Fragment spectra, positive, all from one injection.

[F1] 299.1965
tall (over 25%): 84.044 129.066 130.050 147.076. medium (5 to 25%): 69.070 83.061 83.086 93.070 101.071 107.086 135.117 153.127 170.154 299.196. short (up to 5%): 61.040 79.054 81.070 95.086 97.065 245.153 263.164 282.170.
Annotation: The ion is C15H27N2O4+. Class: Carboxylic acids and derivatives. It comes off at 249 s.
Peaks: m/z 69.070 C5H9+; m/z 83.061 C4H7N2+; m/z 83.086 C6H11+; m/z 84.044 C4H6NO+; m/z 93.070 C7H9+; m/z 95.086 C7H11+; m/z 97.065 C6H9O+; m/z 101.071 C4H9N2O+; m/z 107.086 C8H11+; m/z 129.066 C5H9N2O2+; m/z 130.050 C5H8NO3+; m/z 135.117 C10H15+; m/z 147.076 C5H11N2O3+; m/z 153.127 C10H17O+; m/z 170.154 C10H20NO+; m/z 299.196 C15H27N2O4+ precursor

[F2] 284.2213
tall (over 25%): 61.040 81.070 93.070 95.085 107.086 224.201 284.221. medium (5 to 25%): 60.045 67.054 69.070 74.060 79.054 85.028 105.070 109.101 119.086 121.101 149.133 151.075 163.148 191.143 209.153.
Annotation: The ion is C16H30NO3+. This ion alone may not settle the call. It comes off at 261 s.
Peaks: m/z 60.045 C2H6NO+; m/z 67.054 C5H7+; m/z 69.070 C5H9+; m/z 74.060 C3H8NO+; m/z 79.054 C6H7+; m/z 81.070 C6H9+; m/z 85.028 C4H5O2+; m/z 93.070 C7H9+; m/z 95.085 C7H11+; m/z 105.070 C8H9+; m/z 107.086 C8H11+; m/z 109.101 C8H13+; m/z 119.086 C9H11+; m/z 121.101 C9H13+; m/z 149.133 C11H17+; m/z 151.075 C9H11O2+; m/z 163.148 C12H19+; m/z 191.143 C13H19O+ loss of C3H11NO2; m/z 209.153 C13H21O2+ loss of C3H9NO; m/z 224.201 C14H26NO+ loss of C2H4O2; m/z 284.221 C16H30NO3+ precursor

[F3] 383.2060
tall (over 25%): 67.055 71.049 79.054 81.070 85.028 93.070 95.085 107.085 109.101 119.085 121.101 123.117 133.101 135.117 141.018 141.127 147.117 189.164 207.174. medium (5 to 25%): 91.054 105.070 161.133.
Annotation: Tentative composition C20H31O7+. It comes off at 262 s.
Peaks: m/z 67.055 C5H7+; m/z 71.049 C4H7O+; m/z 79.054 C6H7+; m/z 81.070 C6H9+; m/z 85.028 C4H5O2+; m/z 91.054 C7H7+; m/z 93.070 C7H9+; m/z 95.085 C7H11+; m/z 105.070 C8H9+; m/z 107.085 C8H11+; m/z 109.101 C8H13+; m/z 119.085 C9H11+; m/z 121.101 C9H13+; m/z 123.117 C9H15+; m/z 133.101 C10H13+; m/z 135.117 C10H15+; m/z 141.018 C6H5O4+; m/z 141.127 C9H17O+; m/z 147.117 C11H15+; m/z 161.133 C12H17+; m/z 189.164 C14H21+; m/z 207.174 C14H23O+

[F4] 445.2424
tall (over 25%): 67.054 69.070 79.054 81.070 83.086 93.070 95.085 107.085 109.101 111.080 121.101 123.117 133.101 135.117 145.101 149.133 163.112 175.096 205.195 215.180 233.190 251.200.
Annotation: The ion is C22H37O9+. It comes off at 264 s.
Peaks: m/z 67.054 C5H7+; m/z 69.070 C5H9+; m/z 79.054 C6H7+; m/z 81.070 C6H9+; m/z 83.086 C6H11+; m/z 93.070 C7H9+; m/z 95.085 C7H11+; m/z 107.085 C8H11+; m/z 109.101 C8H13+; m/z 111.080 C7H11O+; m/z 121.101 C9H13+; m/z 123.117 C9H15+; m/z 133.101 C10H13+; m/z 135.117 C10H15+; m/z 145.101 C11H13+; m/z 149.133 C11H17+; m/z 163.112 C11H15O+; m/z 175.096 C8H15O4+; m/z 205.195 C15H25+; m/z 215.180 C16H23+; m/z 233.190 C16H25O+; m/z 251.200 C16H27O2+

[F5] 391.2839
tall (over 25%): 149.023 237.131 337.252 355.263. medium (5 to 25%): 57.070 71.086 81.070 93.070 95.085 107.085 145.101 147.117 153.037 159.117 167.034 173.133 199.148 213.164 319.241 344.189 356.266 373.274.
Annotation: The ion is C24H39O4+. It comes off at 257 s.
Peaks: m/z 57.070 C4H9+; m/z 71.086 C5H11+; m/z 81.070 C6H9+; m/z 93.070 C7H9+; m/z 95.085 C7H11+; m/z 107.085 C8H11+; m/z 145.101 C11H13+; m/z 147.117 C11H15+; m/z 149.023 C8H5O3+; m/z 159.117 C12H15+; m/z 167.034 C8H7O4+; m/z 173.133 C13H17+; m/z 199.148 C15H19+; m/z 213.164 C16H21+; m/z 319.241 C24H31+ loss of H8O4; m/z 337.252 C24H33O+ loss of 3 H2O; m/z 355.263 C24H35O2+ loss of 2 H2O; m/z 373.274 C24H37O3+ loss of H2O
Structure candidates for C24H38O4 [M+H]+, most likely first: 3alpha,12alpha-Dihydroxy-5beta-chol-8-en-24-oic Acid, CC(CCC(=O)O)C1CCC2C3=C(CC(O)C21C)C1(C)CCC(O)CC1CC3: 12%; 3beta,7beta-Dihydroxychol-5-en-24-oic Acid, CC(CCC(=O)O)C1CCC2C3C(O)C=C4CC(O)CCC4(C)C3CCC12C: 10%; 3beta-Hydroxy-11-oxo-5beta-cholan-24-oic Acid, CC(CCC(=O)O)C1CCC2C3CCC4CC(O)CCC4(C)C3C(=O)CC12C: 4%; CC(CCC(=O)O)C1CCC2C3C4OC4C4CC(O)CCC4(C)C3CCC12C: 3%; not listed: 71%

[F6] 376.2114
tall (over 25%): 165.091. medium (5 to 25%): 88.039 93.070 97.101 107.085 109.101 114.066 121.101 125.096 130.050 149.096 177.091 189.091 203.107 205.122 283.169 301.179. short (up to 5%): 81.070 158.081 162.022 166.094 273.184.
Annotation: The ion is C21H30NO5+. It comes off at 260 s.
Peaks: m/z 81.070 C6H9+; m/z 88.039 C3H6NO2+; m/z 93.070 C7H9+; m/z 97.101 C7H13+; m/z 107.085 C8H11+; m/z 109.101 C8H13+; m/z 121.101 C9H13+; m/z 125.096 C8H13O+; m/z 130.050 C5H8NO3+; m/z 149.096 C10H13O+; m/z 158.081 C7H12NO3+; m/z 165.091 C10H13O2+; m/z 177.091 C11H13O2+; m/z 189.091 C12H13O2+; m/z 203.107 C13H15O2+; m/z 205.122 C13H17O2+; m/z 273.184 C18H25O2+; m/z 283.169 C19H23O2+ loss of C2H7NO3; m/z 301.179 C19H25O3+ loss of C2H5NO2

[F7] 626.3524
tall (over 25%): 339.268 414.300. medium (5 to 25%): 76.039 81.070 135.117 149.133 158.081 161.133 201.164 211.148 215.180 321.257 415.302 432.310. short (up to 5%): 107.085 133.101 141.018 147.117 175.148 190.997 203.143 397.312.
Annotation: C32H52NO11+; most likely C32H51NO11 as [M+H]+. No structure assigned. It comes off at 275 s.
Peaks: m/z 76.039 C2H6NO2+; m/z 81.070 C6H9+; m/z 107.085 C8H11+; m/z 135.117 C10H15+; m/z 141.018 C6H5O4+; m/z 149.133 C11H17+; m/z 158.081 C7H12NO3+; m/z 161.133 C12H17+; m/z 175.148 C13H19+; m/z 201.164 C15H21+; m/z 211.148 C16H19+; m/z 215.180 C16H23+; m/z 321.257 C24H33+; m/z 339.268 C24H35O+; m/z 414.300 C26H40NO3+; m/z 432.310 C26H42NO4+
Structure candidates for C32H51NO11 [M+H]+, most likely first: Glycochenodeoxycholic acid 3-glucuronide, CC(CCC(=O)NCC(=O)O)C1CCC2C3C(O)CC4CC(OC5OC(C(=O)O)C(O)C(O)C5O)CCC4(C)C3CCC12C: 17%; CC(CCC(=O)NCC(=O)O)C1CCC2C3CCC4CC(OC5OC(C(=O)O)C(O)C(O)C5O)CCC4(C)C3CC(O)C12C (in silico): 12%; not listed: 71%

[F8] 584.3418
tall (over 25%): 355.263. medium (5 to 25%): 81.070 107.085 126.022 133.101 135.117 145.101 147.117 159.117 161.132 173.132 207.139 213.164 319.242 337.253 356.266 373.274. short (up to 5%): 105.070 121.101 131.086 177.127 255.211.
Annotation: C30H50NO10+; most likely C30H46O10 as [M+NH4]+. No structure assigned. It comes off at 271 s.
Peaks: m/z 81.070 C6H9+; m/z 107.085 C8H11+; m/z 133.101 C10H13+; m/z 135.117 C10H15+; m/z 145.101 C11H13+; m/z 147.117 C11H15+; m/z 159.117 C12H15+; m/z 161.132 C12H17+; m/z 173.132 C13H17+; m/z 207.139 C13H19O2+; m/z 213.164 C16H21+; m/z 319.242 C24H31+; m/z 355.263 C24H35O2+; m/z 373.274 C24H37O3+

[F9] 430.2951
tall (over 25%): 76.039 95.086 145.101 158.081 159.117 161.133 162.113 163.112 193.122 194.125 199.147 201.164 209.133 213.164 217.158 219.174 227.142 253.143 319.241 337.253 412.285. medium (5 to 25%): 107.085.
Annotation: The ion is C26H40NO4+. It comes off at 251 s.
Peaks: m/z 76.039 C2H6NO2+; m/z 95.086 C7H11+; m/z 107.085 C8H11+; m/z 145.101 C11H13+; m/z 158.081 C7H12NO3+; m/z 159.117 C12H15+; m/z 161.133 C12H17+; m/z 162.113 C7H16NO3+; m/z 163.112 C11H15O+; m/z 193.122 C12H17O2+; m/z 199.147 C15H19+; m/z 201.164 C15H21+; m/z 209.133 C16H17+; m/z 213.164 C16H21+; m/z 217.158 C15H21O+; m/z 219.174 C15H23O+; m/z 227.142 C16H19O+; m/z 253.143 C14H21O4+; m/z 319.241 C24H31+; m/z 337.253 C24H33O+ loss of C2H7NO3; m/z 412.285 C26H38NO3+ loss of H2O

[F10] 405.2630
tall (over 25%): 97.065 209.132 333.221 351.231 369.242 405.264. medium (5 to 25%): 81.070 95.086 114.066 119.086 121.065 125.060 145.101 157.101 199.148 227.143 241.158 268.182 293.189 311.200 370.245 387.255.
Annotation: The ion is C24H37O5+. It comes off at 269 s.
Peaks: m/z 81.070 C6H9+; m/z 95.086 C7H11+; m/z 97.065 C6H9O+; m/z 119.086 C9H11+; m/z 121.065 C8H9O+; m/z 125.060 C7H9O2+; m/z 145.101 C11H13+; m/z 157.101 C12H13+; m/z 199.148 C15H19+; m/z 209.132 C16H17+; m/z 227.143 C16H19O+; m/z 241.158 C17H21O+; m/z 268.182 C19H24O+•; m/z 293.189 C21H25O+; m/z 311.200 C21H27O2+ loss of C3H10O3; m/z 333.221 C24H29O+ loss of H8O4; m/z 351.231 C24H31O2+ loss of 3 H2O; m/z 369.242 C24H33O3+ loss of 2 H2O; m/z 405.264 C24H37O5+ precursor

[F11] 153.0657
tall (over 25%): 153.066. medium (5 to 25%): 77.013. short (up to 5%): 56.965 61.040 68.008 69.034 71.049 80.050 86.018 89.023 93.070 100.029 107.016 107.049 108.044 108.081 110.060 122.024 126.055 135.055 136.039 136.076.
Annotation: The ion is C7H9N2O2+. It comes off at 274 s.
Peaks: m/z 69.034 C4H5O+ loss of C3H4N2O; m/z 71.049 C4H7O+ loss of C3H2N2O; m/z 77.013 C4HN2+ loss of C3H8O2; m/z 80.050 C5H6N+ loss of C2H3NO2; m/z 108.044 C6H6NO+ loss of CH3NO; m/z 110.060 C6H8NO+ loss of HNCO; m/z 122.024 C6H4NO2+ loss of CH5N; m/z 126.055 C6H8NO2+ loss of HCN; m/z 135.055 C7H7N2O+ loss of H2O; m/z 136.039 C7H6NO2+ loss of NH3; m/z 153.066 C7H9N2O2+ precursor

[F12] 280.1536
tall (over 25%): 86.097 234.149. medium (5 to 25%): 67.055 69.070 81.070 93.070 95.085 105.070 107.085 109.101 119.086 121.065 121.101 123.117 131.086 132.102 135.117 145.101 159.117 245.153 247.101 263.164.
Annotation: The ion is C15H22NO4+. It comes off at 252 s.
Peaks: m/z 67.055 C5H7+; m/z 69.070 C5H9+; m/z 81.070 C6H9+; m/z 86.097 C5H12N+; m/z 93.070 C7H9+; m/z 95.085 C7H11+; m/z 105.070 C8H9+; m/z 107.085 C8H11+; m/z 109.101 C8H13+; m/z 119.086 C9H11+; m/z 121.065 C8H9O+; m/z 121.101 C9H13+; m/z 123.117 C9H15+; m/z 131.086 C10H11+; m/z 132.102 C6H14NO2+; m/z 135.117 C10H15+; m/z 145.101 C11H13+; m/z 159.117 C12H15+; m/z 234.149 C14H20NO2+ loss of CH2O2

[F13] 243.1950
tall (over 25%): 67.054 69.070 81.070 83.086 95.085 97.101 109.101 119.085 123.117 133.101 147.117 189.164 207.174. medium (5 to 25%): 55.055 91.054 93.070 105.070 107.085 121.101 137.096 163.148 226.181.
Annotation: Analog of 12-Hydroxy lauric acid (O=C(O)CCCCCCCCCCCO); mass difference +26.0157, +C2H2. Likely C14H26O3, observed as [M+H]+. Likely change: C2H2 more (two carbons and a double bond). The link is tentative. It comes off at 262 s.
Peaks: m/z 55.055 C4H7+; m/z 67.054 C5H7+; m/z 69.070 C5H9+; m/z 81.070 C6H9+; m/z 83.086 C6H11+; m/z 93.070 C7H9+; m/z 95.085 C7H11+; m/z 97.101 C7H13+; m/z 105.070 C8H9+; m/z 107.085 C8H11+; m/z 109.101 C8H13+; m/z 119.085 C9H11+; m/z 121.101 C9H13+; m/z 123.117 C9H15+; m/z 133.101 C10H13+; m/z 147.117 C11H15+ loss of C3H12O3; m/z 163.148 C12H19+ loss of C2H8O3; m/z 189.164 C14H21+ loss of 3 H2O; m/z 207.174 C14H23O+ loss of 2 H2O

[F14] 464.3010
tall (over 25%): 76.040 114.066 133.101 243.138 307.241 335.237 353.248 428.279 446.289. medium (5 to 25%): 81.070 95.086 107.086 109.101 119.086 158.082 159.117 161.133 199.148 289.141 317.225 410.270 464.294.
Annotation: C26H42NO6+; most likely C26H41NO6 as [M+H]+. No structure assigned. It comes off at 253 s.
Peaks: m/z 76.040 C2H6NO2+; m/z 81.070 C6H9+; m/z 95.086 C7H11+; m/z 107.086 C8H11+; m/z 109.101 C8H13+; m/z 119.086 C9H11+; m/z 133.101 C10H13+; m/z 158.082 C7H12NO3+; m/z 159.117 C12H15+; m/z 161.133 C12H17+; m/z 199.148 C15H19+; m/z 243.138 C16H19O2+; m/z 307.241 C23H31+; m/z 317.225 C24H29+; m/z 335.237 C24H31O+; m/z 353.248 C24H33O2+; m/z 410.270 C26H36NO3+ loss of 3 H2O; m/z 428.279 C26H38NO4+ loss of 2 H2O; m/z 446.289 C26H40NO5+ loss of H2O
Structure candidates for C26H41NO6 [M+H]+, most likely first: CC(CCC(=O)NCC(=O)O)C1CCC2C3C(O)CC4CC(O)CCC4(C)C3CC(=O)C12C (in silico): 10%; not listed: 90%

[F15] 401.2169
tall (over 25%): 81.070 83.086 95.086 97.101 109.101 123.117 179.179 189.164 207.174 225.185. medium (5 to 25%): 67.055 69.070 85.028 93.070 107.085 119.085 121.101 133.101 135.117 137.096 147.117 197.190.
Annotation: The ion is C20H33O8+. It comes off at 253 s.
Peaks: m/z 67.055 C5H7+; m/z 69.070 C5H9+; m/z 81.070 C6H9+; m/z 83.086 C6H11+; m/z 85.028 C4H5O2+; m/z 93.070 C7H9+; m/z 95.086 C7H11+; m/z 97.101 C7H13+; m/z 107.085 C8H11+; m/z 109.101 C8H13+; m/z 119.085 C9H11+; m/z 121.101 C9H13+; m/z 123.117 C9H15+; m/z 133.101 C10H13+; m/z 135.117 C10H15+; m/z 137.096 C9H13O+; m/z 147.117 C11H15+; m/z 179.179 C13H23+; m/z 189.164 C14H21+; m/z 197.190 C13H25O+; m/z 207.174 C14H23O+; m/z 225.185 C14H25O2+

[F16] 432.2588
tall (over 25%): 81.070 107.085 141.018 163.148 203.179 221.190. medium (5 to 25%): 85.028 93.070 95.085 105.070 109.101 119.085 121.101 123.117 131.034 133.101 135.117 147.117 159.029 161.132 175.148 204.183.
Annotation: C21H38NO8+; most likely C21H34O8 as [M+NH4]+. No structure assigned. It comes off at 266 s.
Peaks: m/z 81.070 C6H9+; m/z 85.028 C4H5O2+; m/z 93.070 C7H9+; m/z 95.085 C7H11+; m/z 105.070 C8H9+; m/z 107.085 C8H11+; m/z 109.101 C8H13+; m/z 119.085 C9H11+; m/z 121.101 C9H13+; m/z 123.117 C9H15+; m/z 131.034 C5H7O4+; m/z 133.101 C10H13+; m/z 135.117 C10H15+; m/z 141.018 C6H5O4+; m/z 147.117 C11H15+; m/z 159.029 C6H7O5+; m/z 161.132 C12H17+; m/z 163.148 C12H19+; m/z 175.148 C13H19+; m/z 203.179 C15H23+; m/z 221.190 C15H25O+

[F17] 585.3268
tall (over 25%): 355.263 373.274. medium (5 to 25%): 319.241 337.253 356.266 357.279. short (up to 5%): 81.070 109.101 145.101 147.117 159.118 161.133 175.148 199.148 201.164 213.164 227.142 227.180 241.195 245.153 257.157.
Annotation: Level 3: C30H48O11 | [M+H]+ | Cholic acid glucuronide or isomer | CC(CCC(=O)O)C1CCC2C3C(O)CC4CC(OC5OC(C(=O)O)C(O)C(O)C5O)CCC4(C)C3CC(O)C12C. It comes off at 267 s.
Peaks: m/z 145.101 C11H13+; m/z 147.117 C11H15+; m/z 159.118 C12H15+; m/z 161.133 C12H17+; m/z 175.148 C13H19+; m/z 199.148 C15H19+; m/z 201.164 C15H21+; m/z 213.164 C16H21+; m/z 227.142 C16H19O+; m/z 227.180 C17H23+; m/z 241.195 C18H25+; m/z 245.153 C16H21O2+; m/z 319.241 C24H31+; m/z 355.263 C24H35O2+; m/z 373.274 C24H37O3+

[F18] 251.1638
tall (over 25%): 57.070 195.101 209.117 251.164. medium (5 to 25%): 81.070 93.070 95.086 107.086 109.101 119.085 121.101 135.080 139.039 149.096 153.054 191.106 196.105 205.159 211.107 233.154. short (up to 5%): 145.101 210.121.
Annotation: The ion is C15H23O3+. It comes off at 274 s.
Peaks: m/z 57.070 C4H9+; m/z 81.070 C6H9+; m/z 93.070 C7H9+; m/z 95.086 C7H11+; m/z 107.086 C8H11+; m/z 109.101 C8H13+; m/z 119.085 C9H11+; m/z 121.101 C9H13+; m/z 135.080 C9H11O+; m/z 139.039 C7H7O3+; m/z 145.101 C11H13+; m/z 149.096 C10H13O+; m/z 153.054 C8H9O3+ loss of C7H14; m/z 191.106 C12H15O2+ loss of C3H8O; m/z 195.101 C11H15O3+ loss of C4H8; m/z 205.159 C14H21O+ loss of CH2O2; m/z 209.117 C12H17O3+ loss of C3H6; m/z 233.154 C15H21O2+ loss of H2O; m/z 251.164 C15H23O3+ precursor

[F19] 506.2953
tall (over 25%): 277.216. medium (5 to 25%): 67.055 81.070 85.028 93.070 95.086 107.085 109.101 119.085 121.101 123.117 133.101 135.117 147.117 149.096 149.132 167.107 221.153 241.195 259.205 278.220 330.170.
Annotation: C24H44NO10+; most likely C24H40O10 as [M+NH4]+. No structure assigned. Class: Fatty Acyls. It comes off at 250 s.
Peaks: m/z 67.055 C5H7+; m/z 81.070 C6H9+; m/z 85.028 C4H5O2+; m/z 93.070 C7H9+; m/z 95.086 C7H11+; m/z 107.085 C8H11+; m/z 109.101 C8H13+; m/z 119.085 C9H11+; m/z 121.101 C9H13+; m/z 123.117 C9H15+; m/z 133.101 C10H13+; m/z 135.117 C10H15+; m/z 147.117 C11H15+; m/z 149.096 C10H13O+; m/z 149.132 C11H17+; m/z 167.107 C10H15O2+; m/z 221.153 C14H21O2+; m/z 241.195 C18H25+; m/z 259.205 C18H27O+; m/z 277.216 C18H29O2+

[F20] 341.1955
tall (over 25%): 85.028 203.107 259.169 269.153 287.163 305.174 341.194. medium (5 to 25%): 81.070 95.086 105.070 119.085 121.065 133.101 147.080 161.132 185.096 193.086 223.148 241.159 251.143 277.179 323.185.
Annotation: The ion is C18H29O6+. It comes off at 267 s.
Peaks: m/z 81.070 C6H9+; m/z 85.028 C4H5O2+; m/z 95.086 C7H11+; m/z 105.070 C8H9+; m/z 119.085 C9H11+; m/z 121.065 C8H9O+; m/z 133.101 C10H13+; m/z 147.080 C10H11O+; m/z 161.132 C12H17+; m/z 185.096 C13H13O+; m/z 193.086 C11H13O3+; m/z 223.148 C17H19+; m/z 241.159 C17H21O+; m/z 251.143 C18H19O+ loss of H10O5; m/z 259.169 C17H23O2+ loss of CH6O4; m/z 269.153 C18H21O2+ loss of H8O4; m/z 277.179 C17H25O3+ loss of CH2O2 + H2O; m/z 287.163 C18H23O3+ loss of 3 H2O; m/z 305.174 C18H25O4+ loss of 2 H2O; m/z 323.185 C18H27O5+ loss of H2O; m/z 341.194 C18H29O6+ precursor

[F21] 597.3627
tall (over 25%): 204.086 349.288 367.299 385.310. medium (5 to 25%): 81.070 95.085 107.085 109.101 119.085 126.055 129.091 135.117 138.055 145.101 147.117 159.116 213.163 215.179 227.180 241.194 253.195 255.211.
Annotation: The ion is C32H53O10+. Class: Steroids and steroid derivatives. It comes off at 268 s.
Peaks: m/z 81.070 C6H9+; m/z 95.085 C7H11+; m/z 107.085 C8H11+; m/z 109.101 C8H13+; m/z 119.085 C9H11+; m/z 129.091 C7H13O2+; m/z 135.117 C10H15+; m/z 145.101 C11H13+; m/z 147.117 C11H15+; m/z 159.116 C12H15+; m/z 213.163 C16H21+; m/z 215.179 C16H23+; m/z 227.180 C17H23+; m/z 241.194 C18H25+; m/z 253.195 C19H25+; m/z 255.211 C19H27+; m/z 367.299 C26H39O+; m/z 385.310 C26H41O2+

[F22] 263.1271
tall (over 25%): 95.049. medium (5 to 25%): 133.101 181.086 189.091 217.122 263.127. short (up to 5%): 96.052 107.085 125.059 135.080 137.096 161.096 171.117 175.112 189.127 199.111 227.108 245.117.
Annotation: The ion is C15H19O4+. It comes off at 259 s.
Peaks: m/z 95.049 C6H7O+; m/z 133.101 C10H13+; m/z 135.080 C9H11O+; m/z 137.096 C9H13O+; m/z 181.086 C10H13O3+ loss of C5H6O; m/z 189.091 C12H13O2+ loss of C3H6O2; m/z 199.111 C14H15O+ loss of CH2O2 + H2O; m/z 217.122 C14H17O2+ loss of CH2O2; m/z 263.127 C15H19O4+ precursor

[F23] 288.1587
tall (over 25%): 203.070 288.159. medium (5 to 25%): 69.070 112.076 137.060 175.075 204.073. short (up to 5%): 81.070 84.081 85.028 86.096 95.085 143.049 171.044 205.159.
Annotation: The ion is C17H22NO3+. Class: Phenols. It comes off at 276 s.
Peaks: m/z 69.070 C5H9+; m/z 112.076 C6H10NO+; m/z 137.060 C8H9O2+; m/z 175.075 C11H11O2+; m/z 203.070 C12H11O3+ loss of C5H11N; m/z 288.159 C17H22NO3+ precursor

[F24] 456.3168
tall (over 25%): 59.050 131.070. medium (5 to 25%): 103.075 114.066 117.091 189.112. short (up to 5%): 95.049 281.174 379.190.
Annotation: C21H46NO9+; most likely C21H42O9 as [M+NH4]+. No structure assigned. It comes off at 256 s.
Peaks: m/z 59.050 C3H7O+; m/z 95.049 C6H7O+; m/z 103.075 C5H11O2+; m/z 117.091 C6H13O2+; m/z 131.070 C6H11O3+; m/z 189.112 C9H17O4+
Structure candidates for C21H42O9 [M+NH4]+, most likely first: CC(O)COC(C)COC(C)COC(C)COC(C)COC(C)COC(C)C(=O)O (in silico): 15%; CC(O)COC(C)COC(C)COC(C)COC(C)COC(C)COCCC(=O)O: 5%; not listed: 80%

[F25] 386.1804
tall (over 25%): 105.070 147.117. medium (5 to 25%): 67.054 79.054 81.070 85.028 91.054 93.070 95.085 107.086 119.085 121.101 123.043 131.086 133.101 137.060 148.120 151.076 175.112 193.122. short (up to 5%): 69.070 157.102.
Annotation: C18H28NO8+; most likely C18H24O8 as [M+NH4]+. No structure assigned. It comes off at 256 s.
Peaks: m/z 67.054 C5H7+; m/z 69.070 C5H9+; m/z 79.054 C6H7+; m/z 81.070 C6H9+; m/z 85.028 C4H5O2+; m/z 91.054 C7H7+; m/z 93.070 C7H9+; m/z 95.085 C7H11+; m/z 105.070 C8H9+; m/z 107.086 C8H11+; m/z 119.085 C9H11+; m/z 121.101 C9H13+; m/z 123.043 C7H7O2+; m/z 131.086 C10H11+; m/z 133.101 C10H13+; m/z 137.060 C8H9O2+; m/z 147.117 C11H15+; m/z 151.076 C9H11O2+; m/z 157.102 C12H13+; m/z 175.112 C12H15O+; m/z 193.122 C12H17O2+

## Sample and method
Organism: Homo sapiens
Acquired on: Q Exactive
Method: C18 RP-UHPLC, positive mode, Q Exactive
Clinical group: type 1 diabetes, overweight
Material: urine
Data set: IIN - Seed Urine Data
Keywords: Urine, Diabetes, Human
Accession: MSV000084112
